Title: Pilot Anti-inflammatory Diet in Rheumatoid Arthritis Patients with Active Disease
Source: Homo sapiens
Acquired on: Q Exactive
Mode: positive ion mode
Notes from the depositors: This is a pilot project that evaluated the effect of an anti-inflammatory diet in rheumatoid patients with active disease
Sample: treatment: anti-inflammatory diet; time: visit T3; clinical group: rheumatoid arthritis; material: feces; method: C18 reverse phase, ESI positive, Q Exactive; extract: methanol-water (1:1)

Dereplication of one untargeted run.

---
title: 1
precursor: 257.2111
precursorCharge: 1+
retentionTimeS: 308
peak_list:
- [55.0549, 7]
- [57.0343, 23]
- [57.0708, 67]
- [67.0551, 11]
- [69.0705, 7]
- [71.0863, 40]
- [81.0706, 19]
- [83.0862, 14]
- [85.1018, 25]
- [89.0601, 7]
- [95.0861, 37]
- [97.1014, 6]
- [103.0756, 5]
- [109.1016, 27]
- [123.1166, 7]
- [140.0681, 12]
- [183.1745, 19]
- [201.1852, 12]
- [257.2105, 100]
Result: C15H30O4, seen as [M+H-H2O]+: MG 12:0. Class: monoacylglycerol.
Peak formulas, by exact mass: m/z 55.0549 C4H7+; m/z 57.0343 C3H5O+; m/z 57.0708 C4H9+; m/z 67.0551 C5H7+; m/z 69.0705 C5H9+; m/z 71.0863 C5H11+; m/z 81.0706 C6H9+; m/z 83.0862 C6H11+; m/z 85.1018 C6H13+; m/z 95.0861 C7H11+; m/z 97.1014 C7H13+; m/z 103.0756 C5H11O2+; m/z 109.1016 C8H13+; m/z 123.1166 C9H15+; m/z 183.1745 C12H23O+ (C3H6O2 lost); m/z 201.1852 C12H25O2+ (C3H4O lost); m/z 257.2105 C15H29O3+ (precursor)

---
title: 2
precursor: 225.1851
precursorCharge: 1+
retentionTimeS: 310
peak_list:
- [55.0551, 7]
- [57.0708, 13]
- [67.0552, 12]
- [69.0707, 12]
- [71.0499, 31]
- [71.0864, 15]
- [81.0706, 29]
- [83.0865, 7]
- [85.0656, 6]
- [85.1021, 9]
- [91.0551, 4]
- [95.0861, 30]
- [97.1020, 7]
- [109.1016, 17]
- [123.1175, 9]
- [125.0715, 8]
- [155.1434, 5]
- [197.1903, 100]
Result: Composition C14H25O2+; not identified further. Class: Fatty Acyls.
Peak formulas, by exact mass: m/z 55.0551 C4H7+; m/z 57.0708 C4H9+; m/z 67.0552 C5H7+; m/z 69.0707 C5H9+; m/z 71.0499 C4H7O+; m/z 71.0864 C5H11+; m/z 81.0706 C6H9+; m/z 83.0865 C6H11+; m/z 85.0656 C5H9O+; m/z 85.1021 C6H13+; m/z 91.0551 C7H7+; m/z 95.0861 C7H11+; m/z 97.1020 C7H13+; m/z 109.1016 C8H13+; m/z 123.1175 C9H15+; m/z 155.1434 C10H19O+ (C4H6O lost); m/z 197.1903 C13H25O+ (CO lost)

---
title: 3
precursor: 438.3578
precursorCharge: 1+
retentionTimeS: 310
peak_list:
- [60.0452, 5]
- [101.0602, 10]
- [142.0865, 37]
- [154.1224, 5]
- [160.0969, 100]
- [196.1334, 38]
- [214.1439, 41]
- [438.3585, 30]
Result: Tentative composition C26H48NO4+.
Peak formulas, by exact mass: m/z 60.0452 C2H6NO+; m/z 101.0602 C5H9O2+; m/z 142.0865 C7H12NO2+; m/z 154.1224 C9H16NO+; m/z 160.0969 C7H14NO3+; m/z 196.1334 C11H18NO2+; m/z 214.1439 C11H20NO3+; m/z 438.3585 C26H48NO4+ (precursor)

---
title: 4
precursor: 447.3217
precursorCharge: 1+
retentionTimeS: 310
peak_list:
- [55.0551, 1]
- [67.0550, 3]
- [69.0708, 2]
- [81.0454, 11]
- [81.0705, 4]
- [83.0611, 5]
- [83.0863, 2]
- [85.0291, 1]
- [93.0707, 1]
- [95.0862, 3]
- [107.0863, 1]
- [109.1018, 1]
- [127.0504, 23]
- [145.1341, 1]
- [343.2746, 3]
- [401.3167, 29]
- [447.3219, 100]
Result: Composition C26H43N2O4+; not identified further.
Peak formulas, by exact mass: m/z 55.0551 C4H7+; m/z 67.0550 C5H7+; m/z 69.0708 C5H9+; m/z 81.0454 C4H5N2+; m/z 81.0705 C6H9+; m/z 83.0611 C4H7N2+; m/z 83.0863 C6H11+; m/z 85.0291 C4H5O2+; m/z 93.0707 C7H9+; m/z 95.0862 C7H11+; m/z 107.0863 C8H11+; m/z 109.1018 C8H13+; m/z 127.0504 C5H7N2O2+; m/z 145.1341 C7H17N2O+; m/z 343.2746 C22H35N2O+; m/z 401.3167 C25H41N2O2+ (CH2O2 lost); m/z 447.3219 C26H43N2O4+ (precursor)

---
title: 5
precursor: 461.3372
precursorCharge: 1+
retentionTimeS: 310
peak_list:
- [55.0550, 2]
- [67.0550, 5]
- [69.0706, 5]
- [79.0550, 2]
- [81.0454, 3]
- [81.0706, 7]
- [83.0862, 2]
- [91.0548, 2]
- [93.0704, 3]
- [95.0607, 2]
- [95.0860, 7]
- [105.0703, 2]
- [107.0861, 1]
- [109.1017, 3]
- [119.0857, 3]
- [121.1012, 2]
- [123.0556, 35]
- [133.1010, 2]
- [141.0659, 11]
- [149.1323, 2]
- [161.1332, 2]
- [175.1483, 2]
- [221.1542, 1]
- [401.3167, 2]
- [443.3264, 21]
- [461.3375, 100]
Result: Composition C27H45N2O4+; not identified further.
Peak formulas, by exact mass: m/z 55.0550 C4H7+; m/z 67.0550 C5H7+; m/z 69.0706 C5H9+; m/z 79.0550 C6H7+; m/z 81.0454 C4H5N2+; m/z 81.0706 C6H9+; m/z 83.0862 C6H11+; m/z 91.0548 C7H7+; m/z 93.0704 C7H9+; m/z 95.0607 C5H7N2+; m/z 95.0860 C7H11+; m/z 105.0703 C8H9+; m/z 107.0861 C8H11+; m/z 109.1017 C8H13+; m/z 119.0857 C9H11+; m/z 121.1012 C9H13+; m/z 123.0556 C6H7N2O+; m/z 133.1010 C10H13+; m/z 141.0659 C6H9N2O2+; m/z 149.1323 C11H17+; m/z 161.1332 C12H17+; m/z 175.1483 C13H19+; m/z 221.1542 C14H21O2+; m/z 401.3167 C25H41N2O2+ (C2H4O2 lost); m/z 443.3264 C27H43N2O3+ (H2O lost); m/z 461.3375 C27H45N2O4+ (precursor)

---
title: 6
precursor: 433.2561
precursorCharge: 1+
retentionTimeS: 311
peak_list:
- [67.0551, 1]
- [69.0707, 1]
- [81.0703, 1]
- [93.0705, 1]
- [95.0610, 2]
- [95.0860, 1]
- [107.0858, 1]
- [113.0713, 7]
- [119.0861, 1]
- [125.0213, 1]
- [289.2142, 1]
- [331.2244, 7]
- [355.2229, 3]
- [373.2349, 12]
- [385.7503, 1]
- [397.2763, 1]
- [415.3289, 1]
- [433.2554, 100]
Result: Likely formula C23H38O6 ([M+Na]+, ion C23H38NaO6+).
Peak formulas, by exact mass: m/z 67.0551 C5H7+; m/z 69.0707 C5H9+; m/z 81.0703 C6H9+; m/z 93.0705 C7H9+; m/z 95.0860 C7H11+; m/z 107.0858 C8H11+; m/z 119.0861 C9H11+; m/z 125.0213 C4H6NaO3+; m/z 289.2142 C17H30NaO2+; m/z 331.2244 C19H32NaO3+; m/z 373.2349 C21H34NaO4+ (C2H4O2 lost); m/z 433.2554 C23H38NaO6+ (precursor)

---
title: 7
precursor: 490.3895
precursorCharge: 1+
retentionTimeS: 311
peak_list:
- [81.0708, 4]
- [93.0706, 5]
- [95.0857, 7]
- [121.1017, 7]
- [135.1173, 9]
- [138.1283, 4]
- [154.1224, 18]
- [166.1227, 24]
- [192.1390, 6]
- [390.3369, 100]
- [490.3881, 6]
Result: Composition C30H52NO4+; not identified further.
Peak formulas, by exact mass: m/z 81.0708 C6H9+; m/z 93.0706 C7H9+; m/z 95.0857 C7H11+; m/z 121.1017 C9H13+; m/z 135.1173 C10H15+; m/z 138.1283 C9H16N+; m/z 154.1224 C9H16NO+; m/z 166.1227 C10H16NO+; m/z 192.1390 C12H18NO+; m/z 390.3369 C25H44NO2+; m/z 490.3881 C30H52NO4+ (precursor)

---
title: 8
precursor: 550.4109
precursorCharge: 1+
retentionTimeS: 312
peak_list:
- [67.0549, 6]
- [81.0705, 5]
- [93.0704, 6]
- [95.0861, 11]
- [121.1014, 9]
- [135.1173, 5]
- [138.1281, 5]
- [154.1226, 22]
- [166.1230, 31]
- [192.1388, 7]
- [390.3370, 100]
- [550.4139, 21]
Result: Composition C32H56NO6+; not identified further.
Peak formulas, by exact mass: m/z 67.0549 C5H7+; m/z 81.0705 C6H9+; m/z 93.0704 C7H9+; m/z 95.0861 C7H11+; m/z 121.1014 C9H13+; m/z 135.1173 C10H15+; m/z 138.1281 C9H16N+; m/z 154.1226 C9H16NO+; m/z 166.1230 C10H16NO+; m/z 192.1388 C12H18NO+; m/z 390.3370 C25H44NO2+; m/z 550.4139 C32H56NO6+ (precursor)

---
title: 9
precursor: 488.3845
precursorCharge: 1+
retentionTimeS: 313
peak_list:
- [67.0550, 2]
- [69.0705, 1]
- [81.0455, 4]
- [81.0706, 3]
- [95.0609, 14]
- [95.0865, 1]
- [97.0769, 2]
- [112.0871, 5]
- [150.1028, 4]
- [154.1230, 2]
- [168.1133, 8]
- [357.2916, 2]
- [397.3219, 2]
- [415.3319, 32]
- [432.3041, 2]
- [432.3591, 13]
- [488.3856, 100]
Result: Tentative composition C29H50N3O3+.
Peak formulas, by exact mass: m/z 67.0550 C5H7+; m/z 69.0705 C5H9+; m/z 81.0455 C4H5N2+; m/z 81.0706 C6H9+; m/z 95.0609 C5H7N2+; m/z 95.0865 C7H11+; m/z 97.0769 C5H9N2+; m/z 112.0871 C5H10N3+; m/z 150.1028 C8H12N3+; m/z 154.1230 C9H16NO+; m/z 168.1133 C8H14N3O+; m/z 357.2916 C23H37N2O+; m/z 397.3219 C26H41N2O+ (C3H9NO2 lost); m/z 415.3319 C26H43N2O2+ (C3H7NO lost); m/z 432.3591 C26H46N3O2+ (C3H4O lost); m/z 488.3856 C29H50N3O3+ (precursor)

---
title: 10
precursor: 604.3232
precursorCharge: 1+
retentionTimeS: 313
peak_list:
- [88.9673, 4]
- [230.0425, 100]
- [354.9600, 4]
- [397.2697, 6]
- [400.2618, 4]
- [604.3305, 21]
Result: Unassigned.

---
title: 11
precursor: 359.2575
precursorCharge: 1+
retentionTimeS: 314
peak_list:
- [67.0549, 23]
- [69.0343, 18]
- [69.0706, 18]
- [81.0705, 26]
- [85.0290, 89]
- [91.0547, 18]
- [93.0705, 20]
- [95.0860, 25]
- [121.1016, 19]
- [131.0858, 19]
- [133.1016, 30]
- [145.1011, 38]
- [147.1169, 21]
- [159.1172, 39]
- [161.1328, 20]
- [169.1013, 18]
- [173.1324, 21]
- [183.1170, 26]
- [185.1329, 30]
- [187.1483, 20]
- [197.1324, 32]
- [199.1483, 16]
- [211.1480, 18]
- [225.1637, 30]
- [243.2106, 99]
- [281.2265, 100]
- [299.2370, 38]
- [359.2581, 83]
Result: Composition C23H35O3+; not identified further.
Peak formulas, by exact mass: m/z 67.0549 C5H7+; m/z 69.0343 C4H5O+; m/z 69.0706 C5H9+; m/z 81.0705 C6H9+; m/z 85.0290 C4H5O2+; m/z 91.0547 C7H7+; m/z 93.0705 C7H9+; m/z 95.0860 C7H11+; m/z 121.1016 C9H13+; m/z 131.0858 C10H11+; m/z 133.1016 C10H13+; m/z 145.1011 C11H13+; m/z 147.1169 C11H15+; m/z 159.1172 C12H15+; m/z 161.1328 C12H17+; m/z 169.1013 C13H13+; m/z 173.1324 C13H17+; m/z 183.1170 C14H15+; m/z 185.1329 C14H17+; m/z 187.1483 C14H19+; m/z 197.1324 C15H17+; m/z 199.1483 C15H19+; m/z 211.1480 C16H19+; m/z 225.1637 C17H21+; m/z 243.2106 C18H27+; m/z 281.2265 C21H29+ (C2H6O3 lost); m/z 299.2370 C21H31O+ (C2H4O2 lost); m/z 359.2581 C23H35O3+ (precursor)

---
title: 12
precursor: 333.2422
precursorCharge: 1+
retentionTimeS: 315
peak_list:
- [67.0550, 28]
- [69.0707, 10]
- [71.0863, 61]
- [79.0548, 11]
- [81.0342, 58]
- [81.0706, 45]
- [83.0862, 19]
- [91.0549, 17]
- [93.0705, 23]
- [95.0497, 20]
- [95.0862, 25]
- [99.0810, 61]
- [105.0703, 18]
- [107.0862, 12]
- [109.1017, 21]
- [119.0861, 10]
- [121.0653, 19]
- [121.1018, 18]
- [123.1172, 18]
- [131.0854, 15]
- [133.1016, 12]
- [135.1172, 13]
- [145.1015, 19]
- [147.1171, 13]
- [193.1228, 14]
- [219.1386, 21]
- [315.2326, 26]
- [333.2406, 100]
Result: Unknown.

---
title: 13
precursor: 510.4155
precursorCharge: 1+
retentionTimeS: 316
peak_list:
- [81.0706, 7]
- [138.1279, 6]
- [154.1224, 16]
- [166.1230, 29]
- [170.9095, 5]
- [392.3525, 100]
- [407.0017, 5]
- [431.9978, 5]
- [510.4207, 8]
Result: Composition C30H56NO5+; not identified further.
Peak formulas, by exact mass: m/z 81.0706 C6H9+; m/z 138.1279 C9H16N+; m/z 154.1224 C9H16NO+; m/z 166.1230 C10H16NO+; m/z 392.3525 C25H46NO2+; m/z 510.4207 C30H56NO5+ (precursor)

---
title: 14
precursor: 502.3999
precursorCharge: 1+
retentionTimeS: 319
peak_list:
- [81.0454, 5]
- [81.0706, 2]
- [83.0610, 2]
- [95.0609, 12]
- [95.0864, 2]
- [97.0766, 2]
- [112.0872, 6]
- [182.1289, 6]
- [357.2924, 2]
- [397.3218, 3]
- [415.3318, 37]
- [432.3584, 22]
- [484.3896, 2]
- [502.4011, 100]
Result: Composition C30H52N3O3+; not identified further.
Peak formulas, by exact mass: m/z 81.0454 C4H5N2+; m/z 81.0706 C6H9+; m/z 83.0610 C4H7N2+; m/z 95.0609 C5H7N2+; m/z 95.0864 C7H11+; m/z 97.0766 C5H9N2+; m/z 112.0872 C5H10N3+; m/z 182.1289 C9H16N3O+; m/z 357.2924 C23H37N2O+; m/z 397.3218 C26H41N2O+; m/z 415.3318 C26H43N2O2+ (C4H9NO lost); m/z 432.3584 C26H46N3O2+ (C4H6O lost); m/z 484.3896 C30H50N3O2+ (H2O lost); m/z 502.4011 C30H52N3O3+ (precursor)

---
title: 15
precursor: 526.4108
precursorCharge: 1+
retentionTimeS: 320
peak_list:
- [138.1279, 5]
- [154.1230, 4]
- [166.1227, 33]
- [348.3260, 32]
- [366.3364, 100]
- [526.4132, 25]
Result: Tentative composition C30H56NO6+.
Peak formulas, by exact mass: m/z 138.1279 C9H16N+; m/z 154.1230 C9H16NO+; m/z 166.1227 C10H16NO+; m/z 348.3260 C23H42NO+; m/z 366.3364 C23H44NO2+; m/z 526.4132 C30H56NO6+ (precursor)

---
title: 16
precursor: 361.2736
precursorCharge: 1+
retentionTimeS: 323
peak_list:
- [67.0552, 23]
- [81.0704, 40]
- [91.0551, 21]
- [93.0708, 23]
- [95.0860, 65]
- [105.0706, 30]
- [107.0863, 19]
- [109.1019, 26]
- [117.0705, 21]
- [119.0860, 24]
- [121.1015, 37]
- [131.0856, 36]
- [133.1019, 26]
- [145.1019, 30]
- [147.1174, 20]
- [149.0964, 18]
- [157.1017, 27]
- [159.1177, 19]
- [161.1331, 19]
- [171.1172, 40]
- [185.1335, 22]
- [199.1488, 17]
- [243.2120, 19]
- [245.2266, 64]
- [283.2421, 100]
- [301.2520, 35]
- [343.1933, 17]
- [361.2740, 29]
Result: Composition C23H37O3+; not identified further.
Peak formulas, by exact mass: m/z 67.0552 C5H7+; m/z 81.0704 C6H9+; m/z 91.0551 C7H7+; m/z 93.0708 C7H9+; m/z 95.0860 C7H11+; m/z 105.0706 C8H9+; m/z 107.0863 C8H11+; m/z 109.1019 C8H13+; m/z 117.0705 C9H9+; m/z 119.0860 C9H11+; m/z 121.1015 C9H13+; m/z 131.0856 C10H11+; m/z 133.1019 C10H13+; m/z 145.1019 C11H13+; m/z 147.1174 C11H15+; m/z 149.0964 C10H13O+; m/z 157.1017 C12H13+; m/z 159.1177 C12H15+; m/z 161.1331 C12H17+; m/z 171.1172 C13H15+; m/z 185.1335 C14H17+; m/z 199.1488 C15H19+; m/z 243.2120 C18H27+; m/z 245.2266 C18H29+; m/z 283.2421 C21H31+ (C2H6O3 lost); m/z 361.2740 C23H37O3+ (precursor)

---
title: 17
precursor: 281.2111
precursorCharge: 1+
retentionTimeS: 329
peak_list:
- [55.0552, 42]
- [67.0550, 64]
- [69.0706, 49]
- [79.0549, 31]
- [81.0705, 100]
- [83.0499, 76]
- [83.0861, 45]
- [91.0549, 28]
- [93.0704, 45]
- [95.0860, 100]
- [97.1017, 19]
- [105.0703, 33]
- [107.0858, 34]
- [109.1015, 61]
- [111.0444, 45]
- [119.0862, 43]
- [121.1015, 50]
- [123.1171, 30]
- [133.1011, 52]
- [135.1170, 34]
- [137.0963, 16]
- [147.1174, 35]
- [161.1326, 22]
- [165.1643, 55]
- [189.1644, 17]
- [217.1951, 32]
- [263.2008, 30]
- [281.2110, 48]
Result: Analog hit: FA 18:3;O | [M+H]+ | delta -14.0157 | -CH2. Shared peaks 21, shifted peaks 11. So [M+H]+ of C17H28O3. The formula is firmer than the structure.
Peak formulas, by exact mass: m/z 55.0552 C4H7+; m/z 67.0550 C5H7+; m/z 69.0706 C5H9+; m/z 79.0549 C6H7+; m/z 81.0705 C6H9+; m/z 83.0499 C5H7O+; m/z 83.0861 C6H11+; m/z 91.0549 C7H7+; m/z 93.0704 C7H9+; m/z 95.0860 C7H11+; m/z 97.1017 C7H13+; m/z 105.0703 C8H9+; m/z 107.0858 C8H11+; m/z 109.1015 C8H13+; m/z 119.0862 C9H11+; m/z 121.1015 C9H13+; m/z 123.1171 C9H15+; m/z 133.1011 C10H13+; m/z 135.1170 C10H15+; m/z 137.0963 C9H13O+; m/z 147.1174 C11H15+; m/z 161.1326 C12H17+; m/z 263.2008 C17H27O2+ (H2O lost); m/z 281.2110 C17H29O3+ (precursor)

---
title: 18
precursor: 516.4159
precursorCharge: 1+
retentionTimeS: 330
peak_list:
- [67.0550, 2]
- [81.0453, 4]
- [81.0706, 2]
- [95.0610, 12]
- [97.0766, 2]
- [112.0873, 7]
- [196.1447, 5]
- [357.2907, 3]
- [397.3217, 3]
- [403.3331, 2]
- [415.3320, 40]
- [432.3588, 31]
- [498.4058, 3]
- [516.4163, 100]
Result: Likely formula C31H53N3O3 ([M+H]+, ion C31H54N3O3+).
Peak formulas, by exact mass: m/z 67.0550 C5H7+; m/z 81.0453 C4H5N2+; m/z 81.0706 C6H9+; m/z 95.0610 C5H7N2+; m/z 97.0766 C5H9N2+; m/z 112.0873 C5H10N3+; m/z 196.1447 C10H18N3O+; m/z 357.2907 C23H37N2O+; m/z 397.3217 C26H41N2O+; m/z 403.3331 C25H43N2O2+; m/z 415.3320 C26H43N2O2+; m/z 432.3588 C26H46N3O2+ (C5H8O lost); m/z 498.4058 C31H52N3O2+ (H2O lost); m/z 516.4163 C31H54N3O3+ (precursor)

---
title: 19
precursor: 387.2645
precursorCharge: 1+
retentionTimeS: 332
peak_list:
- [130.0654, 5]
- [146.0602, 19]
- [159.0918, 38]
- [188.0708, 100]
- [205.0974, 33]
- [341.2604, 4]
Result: Putatively N-Lauroyl Tryptophan (C23H34N2O3, [M+H]+): CCCCCCCCCCCC(=O)NC(Cc1c[nH]c2ccccc12)C(=O)O The spectrum does not place double bonds or branches. Belongs to Organic acids and derivatives > Carboxylic acids and derivatives.
Peak formulas, by exact mass: m/z 130.0654 C9H8N+; m/z 146.0602 C9H8NO+; m/z 159.0918 C10H11N2+; m/z 188.0708 C11H10NO2+; m/z 205.0974 C11H13N2O2+; m/z 341.2604 C22H33N2O+ (CH2O2 lost)

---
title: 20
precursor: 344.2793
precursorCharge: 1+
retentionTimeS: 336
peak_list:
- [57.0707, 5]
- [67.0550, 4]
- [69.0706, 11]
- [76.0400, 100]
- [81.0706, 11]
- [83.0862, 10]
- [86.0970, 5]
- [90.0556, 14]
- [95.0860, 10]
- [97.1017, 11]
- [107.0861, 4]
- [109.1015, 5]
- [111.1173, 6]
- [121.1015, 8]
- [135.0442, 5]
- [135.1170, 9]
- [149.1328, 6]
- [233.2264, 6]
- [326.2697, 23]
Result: Composition C19H38NO4+; not identified further. Class: Carboxylic acids and derivatives.
Peak formulas, by exact mass: m/z 57.0707 C4H9+; m/z 67.0550 C5H7+; m/z 69.0706 C5H9+; m/z 76.0400 C2H6NO2+; m/z 81.0706 C6H9+; m/z 83.0862 C6H11+; m/z 86.0970 C5H12N+; m/z 90.0556 C3H8NO2+; m/z 95.0860 C7H11+; m/z 97.1017 C7H13+; m/z 107.0861 C8H11+; m/z 109.1015 C8H13+; m/z 111.1173 C8H15+; m/z 121.1015 C9H13+; m/z 135.0442 C8H7O2+; m/z 135.1170 C10H15+; m/z 149.1328 C11H17+; m/z 233.2264 C17H29+; m/z 326.2697 C19H36NO3+ (H2O lost)

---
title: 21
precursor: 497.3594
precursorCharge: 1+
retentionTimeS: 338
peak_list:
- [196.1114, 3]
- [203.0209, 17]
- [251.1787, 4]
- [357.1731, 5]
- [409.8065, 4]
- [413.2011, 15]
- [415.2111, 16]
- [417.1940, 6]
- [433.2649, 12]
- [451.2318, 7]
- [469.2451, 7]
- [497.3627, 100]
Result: No confident match or formula.

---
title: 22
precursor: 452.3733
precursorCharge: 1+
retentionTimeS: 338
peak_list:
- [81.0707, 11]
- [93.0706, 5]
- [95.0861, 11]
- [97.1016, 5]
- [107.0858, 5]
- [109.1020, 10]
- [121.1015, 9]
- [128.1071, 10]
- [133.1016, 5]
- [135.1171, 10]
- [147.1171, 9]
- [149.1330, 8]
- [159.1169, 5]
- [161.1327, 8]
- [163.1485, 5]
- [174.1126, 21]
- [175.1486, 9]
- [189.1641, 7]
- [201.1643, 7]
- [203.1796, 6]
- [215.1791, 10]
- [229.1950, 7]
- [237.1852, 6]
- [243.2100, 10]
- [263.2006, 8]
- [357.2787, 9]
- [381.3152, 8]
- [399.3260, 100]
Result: Composition C27H50NO4+; not identified further. Class: Steroids and steroid derivatives.
Peak formulas, by exact mass: m/z 81.0707 C6H9+; m/z 93.0706 C7H9+; m/z 95.0861 C7H11+; m/z 97.1016 C7H13+; m/z 107.0858 C8H11+; m/z 109.1020 C8H13+; m/z 121.1015 C9H13+; m/z 133.1016 C10H13+; m/z 135.1171 C10H15+; m/z 147.1171 C11H15+; m/z 149.1330 C11H17+; m/z 159.1169 C12H15+; m/z 161.1327 C12H17+; m/z 163.1485 C12H19+; m/z 174.1126 C8H16NO3+; m/z 175.1486 C13H19+; m/z 189.1641 C14H21+; m/z 201.1643 C15H21+; m/z 203.1796 C15H23+; m/z 215.1791 C16H23+; m/z 229.1950 C17H25+; m/z 237.1852 C15H25O2+; m/z 263.2006 C17H27O2+; m/z 357.2787 C24H37O2+ (C3H13NO2 lost); m/z 381.3152 C27H41O+ (H9NO3 lost); m/z 399.3260 C27H43O2+ (2 H2O + NH3 lost)
